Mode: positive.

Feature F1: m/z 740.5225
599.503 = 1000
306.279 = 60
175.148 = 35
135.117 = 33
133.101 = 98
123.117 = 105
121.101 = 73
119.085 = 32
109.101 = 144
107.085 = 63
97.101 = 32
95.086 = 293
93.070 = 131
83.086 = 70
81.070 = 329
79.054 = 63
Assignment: phosphatidylethanolamine; PE 36:4; C41H74NO8P; [M+H]+. Only the total of carbons and double bonds is known. It comes off at 20.8 min.
Fragment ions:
79.054 C6H7+
81.070 C6H9+
83.086 C6H11+
93.070 C7H9+
95.086 C7H11+
107.085 C8H11+
109.101 C8H13+
121.101 C9H13+
123.117 C9H15+
133.101 C10H13+
306.279 C20H36NO+
599.503 C39H67O4+

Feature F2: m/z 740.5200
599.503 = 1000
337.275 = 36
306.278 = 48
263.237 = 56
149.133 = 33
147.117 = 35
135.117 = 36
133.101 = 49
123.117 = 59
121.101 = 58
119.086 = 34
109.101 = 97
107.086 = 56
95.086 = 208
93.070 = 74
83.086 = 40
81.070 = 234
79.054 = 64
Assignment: phosphatidylethanolamine; PE 36:4; C41H74NO8P; [M+H]+. It comes off at 20.7 min.
Fragment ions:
79.054 C6H7+
81.070 C6H9+
83.086 C6H11+
93.070 C7H9+
95.086 C7H11+
107.086 C8H11+
109.101 C8H13+
121.101 C9H13+
123.117 C9H15+
133.101 C10H13+
263.237 C18H31O+
306.278 C20H36NO+
599.503 C39H67O4+

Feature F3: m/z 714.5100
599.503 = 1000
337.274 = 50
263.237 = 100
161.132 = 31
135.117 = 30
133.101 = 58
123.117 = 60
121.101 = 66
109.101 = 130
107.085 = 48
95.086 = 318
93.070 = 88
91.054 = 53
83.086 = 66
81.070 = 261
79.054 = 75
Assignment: The ion is C39H73NO8P+. (p = 0.96). It comes off at 20.8 min.
Fragment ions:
79.054 C6H7+
81.070 C6H9+
83.086 C6H11+
91.054 C7H7+
93.070 C7H9+
95.086 C7H11+
107.085 C8H11+
109.101 C8H13+
121.101 C9H13+
123.117 C9H15+
133.101 C10H13+
263.237 C18H31O+
337.274 C21H37O3+

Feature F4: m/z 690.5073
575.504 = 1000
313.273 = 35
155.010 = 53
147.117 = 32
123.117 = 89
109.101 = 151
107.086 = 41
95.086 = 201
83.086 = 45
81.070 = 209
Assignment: The ion is C37H73NO8P+. (p = 1.00). It comes off at 20.7 min.
Fragment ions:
81.070 C6H9+
83.086 C6H11+
95.086 C7H11+
107.086 C8H11+
109.101 C8H13+
123.117 C9H15+
155.010 C3H8O5P+

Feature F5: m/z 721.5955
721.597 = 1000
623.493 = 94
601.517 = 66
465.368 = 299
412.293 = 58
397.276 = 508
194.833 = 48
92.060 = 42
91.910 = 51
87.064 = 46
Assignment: Not annotated. It comes off at 20.9 min.

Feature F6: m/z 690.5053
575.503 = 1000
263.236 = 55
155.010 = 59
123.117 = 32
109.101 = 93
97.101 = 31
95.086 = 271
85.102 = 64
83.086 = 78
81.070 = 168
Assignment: The ion is C37H73NO8P+. (p = 1.00). It comes off at 20.5 min.
Fragment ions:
81.070 C6H9+
83.086 C6H11+
85.102 C6H13+
95.086 C7H11+
109.101 C8H13+
155.010 C3H8O5P+
263.236 C18H31O+

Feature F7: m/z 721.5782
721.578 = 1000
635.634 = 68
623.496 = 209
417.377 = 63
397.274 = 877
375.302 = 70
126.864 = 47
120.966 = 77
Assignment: No annotation. It comes off at 21.0 min.

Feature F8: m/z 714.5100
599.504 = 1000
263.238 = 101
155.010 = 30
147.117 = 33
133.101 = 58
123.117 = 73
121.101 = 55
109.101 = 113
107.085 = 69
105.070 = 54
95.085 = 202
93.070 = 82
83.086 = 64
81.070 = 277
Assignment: The ion is C39H73NO8P+. Likely class: Glycerophospholipids. (p = 0.96). It comes off at 20.9 min.
Fragment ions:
81.070 C6H9+
83.086 C6H11+
93.070 C7H9+
95.085 C7H11+
105.070 C8H9+
107.085 C8H11+
109.101 C8H13+
121.101 C9H13+
123.117 C9H15+
133.101 C10H13+
263.238 C18H31O+

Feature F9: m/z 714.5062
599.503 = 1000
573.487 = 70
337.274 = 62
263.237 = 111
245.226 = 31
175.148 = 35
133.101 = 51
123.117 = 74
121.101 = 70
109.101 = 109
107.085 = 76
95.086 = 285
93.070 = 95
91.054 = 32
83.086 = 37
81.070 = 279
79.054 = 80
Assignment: The ion is C39H73NO8P+. Likely class: Glycerophospholipids. (p = 0.96). It comes off at 21.0 min.
Fragment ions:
79.054 C6H7+
81.070 C6H9+
93.070 C7H9+
95.086 C7H11+
107.085 C8H11+
109.101 C8H13+
121.101 C9H13+
123.117 C9H15+
133.101 C10H13+
263.237 C18H31O+
337.274 C21H37O3+
573.487 C37H65O4+

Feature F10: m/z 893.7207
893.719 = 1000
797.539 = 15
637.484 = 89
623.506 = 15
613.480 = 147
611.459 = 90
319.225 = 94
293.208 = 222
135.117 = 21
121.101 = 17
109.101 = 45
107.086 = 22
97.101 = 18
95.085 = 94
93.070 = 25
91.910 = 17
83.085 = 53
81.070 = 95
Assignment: Ion formula probably C55H98NaO7+. It comes off at 20.9 min.
Fragment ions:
81.070 C6H9+
83.085 C6H11+
93.070 C7H9+
95.085 C7H11+
97.101 C7H13+
107.086 C8H11+
109.101 C8H13+
121.101 C9H13+
135.117 C10H15+
293.208 C16H30NaO3+
613.480 C37H66NaO5+
623.506 C41H67O4+
637.484 C39H66NaO5+
893.719 C55H98NaO7+ (precursor)

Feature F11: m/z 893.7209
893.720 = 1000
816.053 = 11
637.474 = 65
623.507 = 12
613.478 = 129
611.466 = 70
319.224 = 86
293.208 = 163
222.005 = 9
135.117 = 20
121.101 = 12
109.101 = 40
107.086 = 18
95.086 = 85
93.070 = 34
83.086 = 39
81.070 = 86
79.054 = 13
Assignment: Ion formula probably C55H98NaO7+. It comes off at 21.0 min.
Fragment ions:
79.054 C6H7+
81.070 C6H9+
83.086 C6H11+
93.070 C7H9+
95.086 C7H11+
107.086 C8H11+
109.101 C8H13+
121.101 C9H13+
135.117 C10H15+
293.208 C16H30NaO3+
319.224 C18H32NaO3+
613.478 C37H66NaO5+
623.507 C41H67O4+
893.720 C55H98NaO7+ (precursor)

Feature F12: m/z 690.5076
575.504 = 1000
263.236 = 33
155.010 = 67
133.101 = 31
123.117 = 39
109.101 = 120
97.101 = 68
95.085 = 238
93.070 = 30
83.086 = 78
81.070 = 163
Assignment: The ion is C37H73NO8P+. (p = 1.00). It comes off at 20.5 min.
Fragment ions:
81.070 C6H9+
83.086 C6H11+
95.085 C7H11+
97.101 C7H13+
109.101 C8H13+
155.010 C3H8O5P+

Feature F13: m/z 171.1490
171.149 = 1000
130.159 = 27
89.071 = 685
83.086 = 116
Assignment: Likely formula C9H18N2O ([M+H]+, ion C9H19N2O+). (p = 0.92). It comes off at 20.7 min.
Fragment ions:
83.086 C6H11+
89.071 C3H9N2O+
171.149 C9H19N2O+ (precursor)

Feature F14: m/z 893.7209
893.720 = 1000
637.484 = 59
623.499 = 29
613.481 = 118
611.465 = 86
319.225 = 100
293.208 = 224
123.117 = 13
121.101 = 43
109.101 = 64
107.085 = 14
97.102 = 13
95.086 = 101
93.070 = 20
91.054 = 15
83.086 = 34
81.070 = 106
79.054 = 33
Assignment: Ion formula probably C55H98NaO7+. It comes off at 21.1 min.
Fragment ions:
79.054 C6H7+
81.070 C6H9+
83.086 C6H11+
91.054 C7H7+
93.070 C7H9+
95.086 C7H11+
97.102 C7H13+
107.085 C8H11+
109.101 C8H13+
121.101 C9H13+
123.117 C9H15+
293.208 C16H30NaO3+
319.225 C18H32NaO3+
623.499 C39H68NaO4+
637.484 C39H66NaO5+
893.720 C55H98NaO7+ (precursor)

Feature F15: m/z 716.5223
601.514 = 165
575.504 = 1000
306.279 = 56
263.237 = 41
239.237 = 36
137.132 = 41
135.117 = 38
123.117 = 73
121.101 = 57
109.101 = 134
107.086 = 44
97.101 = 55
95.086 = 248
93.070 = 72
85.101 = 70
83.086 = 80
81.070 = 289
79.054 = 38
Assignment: Lipid: PE 34:2 (C39H74NO8P, [M+H]+). It comes off at 20.6 min.
Fragment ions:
81.070 C6H9+
83.086 C6H11+
85.101 C6H13+
93.070 C7H9+
95.086 C7H11+
97.101 C7H13+
107.086 C8H11+
109.101 C8H13+
121.101 C9H13+
123.117 C9H15+
137.132 C10H17+
263.237 C18H31O+
306.279 C20H36NO+
575.504 C37H67O4+

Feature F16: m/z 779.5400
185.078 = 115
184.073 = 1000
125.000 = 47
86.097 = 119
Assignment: Unassigned. It comes off at 20.5 min.

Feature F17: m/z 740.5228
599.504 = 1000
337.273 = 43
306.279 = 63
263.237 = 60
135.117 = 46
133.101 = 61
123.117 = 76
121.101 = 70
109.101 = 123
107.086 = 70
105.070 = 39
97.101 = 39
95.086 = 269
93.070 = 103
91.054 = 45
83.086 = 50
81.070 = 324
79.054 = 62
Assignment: PE 36:4, C41H74NO8P, [M+H]+; phosphatidylethanolamine by its class-specific fragments. Only the total of carbons and double bonds is known. It comes off at 20.5 min.
Fragment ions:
79.054 C6H7+
81.070 C6H9+
83.086 C6H11+
91.054 C7H7+
93.070 C7H9+
95.086 C7H11+
107.086 C8H11+
109.101 C8H13+
121.101 C9H13+
123.117 C9H15+
133.101 C10H13+
135.117 C10H15+
263.237 C18H31O+
306.279 C20H36NO+
337.273 C21H37O3+
599.504 C39H67O4+

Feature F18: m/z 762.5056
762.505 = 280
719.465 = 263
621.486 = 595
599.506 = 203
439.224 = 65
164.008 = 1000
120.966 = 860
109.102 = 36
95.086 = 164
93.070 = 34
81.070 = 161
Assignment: Likely formula C41H74NO8P ([M+Na]+, ion C41H74NNaO8P+). (p = 0.93). It comes off at 20.4 min.
Fragment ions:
81.070 C6H9+
95.086 C7H11+
164.008 C2H8NNaO4P+
599.506 C39H67O4+
719.465 C39H69NaO8P+
762.505 C41H74NNaO8P+ (precursor)

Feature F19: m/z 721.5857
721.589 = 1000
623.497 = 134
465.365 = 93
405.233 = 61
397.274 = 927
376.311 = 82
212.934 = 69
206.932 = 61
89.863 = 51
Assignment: No confident match or formula. It comes off at 21.0 min.

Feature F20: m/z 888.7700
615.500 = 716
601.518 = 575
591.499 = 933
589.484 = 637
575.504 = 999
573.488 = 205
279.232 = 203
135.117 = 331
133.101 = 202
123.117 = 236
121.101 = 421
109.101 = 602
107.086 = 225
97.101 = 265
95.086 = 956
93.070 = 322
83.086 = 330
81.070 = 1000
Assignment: Ion formula probably C55H102NO7+. It comes off at 20.6 min.
Fragment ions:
81.070 C6H9+
83.086 C6H11+
93.070 C7H9+
95.086 C7H11+
97.101 C7H13+
107.086 C8H11+
109.101 C8H13+
121.101 C9H13+
123.117 C9H15+
133.101 C10H13+
135.117 C10H15+
279.232 C18H31O2+
573.488 C37H65O4+
575.504 C37H67O4+
589.484 C37H65O5+
591.499 C37H67O5+
601.518 C39H69O4+
615.500 C39H67O5+

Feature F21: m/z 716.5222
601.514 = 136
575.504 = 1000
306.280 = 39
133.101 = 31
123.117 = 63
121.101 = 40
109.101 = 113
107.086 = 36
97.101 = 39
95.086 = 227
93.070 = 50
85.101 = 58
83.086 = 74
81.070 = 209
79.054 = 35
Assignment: phosphatidylethanolamine; PE 34:2; C39H74NO8P; [M+H]+. It comes off at 20.5 min.
Fragment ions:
81.070 C6H9+
83.086 C6H11+
85.101 C6H13+
93.070 C7H9+
95.086 C7H11+
109.101 C8H13+
123.117 C9H15+
575.504 C37H67O4+

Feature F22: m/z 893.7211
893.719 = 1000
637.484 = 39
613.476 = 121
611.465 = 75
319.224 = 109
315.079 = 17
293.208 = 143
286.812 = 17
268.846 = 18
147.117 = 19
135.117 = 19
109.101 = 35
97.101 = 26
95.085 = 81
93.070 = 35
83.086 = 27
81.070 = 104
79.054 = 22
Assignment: Ion formula probably C55H98NaO7+. It comes off at 20.8 min.
Fragment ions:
79.054 C6H7+
81.070 C6H9+
83.086 C6H11+
93.070 C7H9+
95.085 C7H11+
97.101 C7H13+
109.101 C8H13+
135.117 C10H15+
147.117 C11H15+
293.208 C16H30NaO3+
319.224 C18H32NaO3+
893.719 C55H98NaO7+ (precursor)

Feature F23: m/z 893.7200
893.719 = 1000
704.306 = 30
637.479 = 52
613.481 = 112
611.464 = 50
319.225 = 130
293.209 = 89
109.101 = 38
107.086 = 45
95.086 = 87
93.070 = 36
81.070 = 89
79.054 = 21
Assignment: Ion formula probably C55H98NaO7+. It comes off at 20.7 min.
Fragment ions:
79.054 C6H7+
81.070 C6H9+
93.070 C7H9+
95.086 C7H11+
107.086 C8H11+
109.101 C8H13+
293.209 C16H30NaO3+
319.225 C18H32NaO3+
611.464 C37H64NaO5+
637.479 C39H66NaO5+
893.719 C55H98NaO7+ (precursor)

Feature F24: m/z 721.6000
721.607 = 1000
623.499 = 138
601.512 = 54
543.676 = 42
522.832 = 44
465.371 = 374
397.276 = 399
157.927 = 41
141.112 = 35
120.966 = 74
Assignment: Unassigned. It comes off at 20.8 min.

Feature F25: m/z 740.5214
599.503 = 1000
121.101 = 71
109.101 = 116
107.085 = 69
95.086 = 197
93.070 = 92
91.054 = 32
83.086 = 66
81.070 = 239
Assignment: phosphatidylethanolamine; PE 36:4; C41H74NO8P; [M+H]+. It comes off at 21.0 min.
Fragment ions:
81.070 C6H9+
83.086 C6H11+
93.070 C7H9+
95.086 C7H11+
107.085 C8H11+
109.101 C8H13+
121.101 C9H13+
599.503 C39H67O4+

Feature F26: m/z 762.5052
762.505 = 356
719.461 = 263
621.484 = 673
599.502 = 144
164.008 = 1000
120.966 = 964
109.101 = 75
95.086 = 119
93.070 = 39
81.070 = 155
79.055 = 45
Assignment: Likely formula C41H74NO8P ([M+Na]+, ion C41H74NNaO8P+). (p = 0.93). It comes off at 20.5 min.
Fragment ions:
79.055 C6H7+
81.070 C6H9+
95.086 C7H11+
109.101 C8H13+
164.008 C2H8NNaO4P+
621.484 C39H66NaO4+
719.461 C39H69NaO8P+
762.505 C41H74NNaO8P+ (precursor)

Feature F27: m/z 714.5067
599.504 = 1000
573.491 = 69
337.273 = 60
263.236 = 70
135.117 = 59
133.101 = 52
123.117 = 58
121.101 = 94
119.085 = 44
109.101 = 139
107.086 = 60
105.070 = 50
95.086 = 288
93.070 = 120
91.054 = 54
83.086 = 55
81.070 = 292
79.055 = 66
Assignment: The ion is C39H73NO8P+. (p = 0.96). It comes off at 20.7 min.
Fragment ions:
79.055 C6H7+
81.070 C6H9+
83.086 C6H11+
91.054 C7H7+
93.070 C7H9+
95.086 C7H11+
105.070 C8H9+
107.086 C8H11+
109.101 C8H13+
119.085 C9H11+
121.101 C9H13+
123.117 C9H15+
133.101 C10H13+
135.117 C10H15+
263.236 C18H31O+
337.273 C21H37O3+

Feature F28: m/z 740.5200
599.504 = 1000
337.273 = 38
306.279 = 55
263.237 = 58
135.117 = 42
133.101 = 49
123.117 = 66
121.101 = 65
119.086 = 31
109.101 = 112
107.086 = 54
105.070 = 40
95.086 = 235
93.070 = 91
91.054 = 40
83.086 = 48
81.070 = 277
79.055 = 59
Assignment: Level 3: PE 36:4 | C41H74NO8P | [M+H]+. Only the total of carbons and double bonds is known. It comes off at 20.6 min.
Fragment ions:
79.055 C6H7+
81.070 C6H9+
83.086 C6H11+
93.070 C7H9+
95.086 C7H11+
107.086 C8H11+
109.101 C8H13+
121.101 C9H13+
123.117 C9H15+
133.101 C10H13+
135.117 C10H15+
263.237 C18H31O+
306.279 C20H36NO+
599.504 C39H67O4+

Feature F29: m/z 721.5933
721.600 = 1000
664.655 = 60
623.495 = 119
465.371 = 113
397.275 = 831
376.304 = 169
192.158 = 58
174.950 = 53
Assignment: Unassigned. It comes off at 20.9 min.

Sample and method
Organism or sample type: Serratia plymuthica
Instrument: Q-Exactive
Preparation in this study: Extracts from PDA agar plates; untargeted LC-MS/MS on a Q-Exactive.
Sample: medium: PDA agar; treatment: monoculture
Project: Fusarium - Serratia Interaction
Accession: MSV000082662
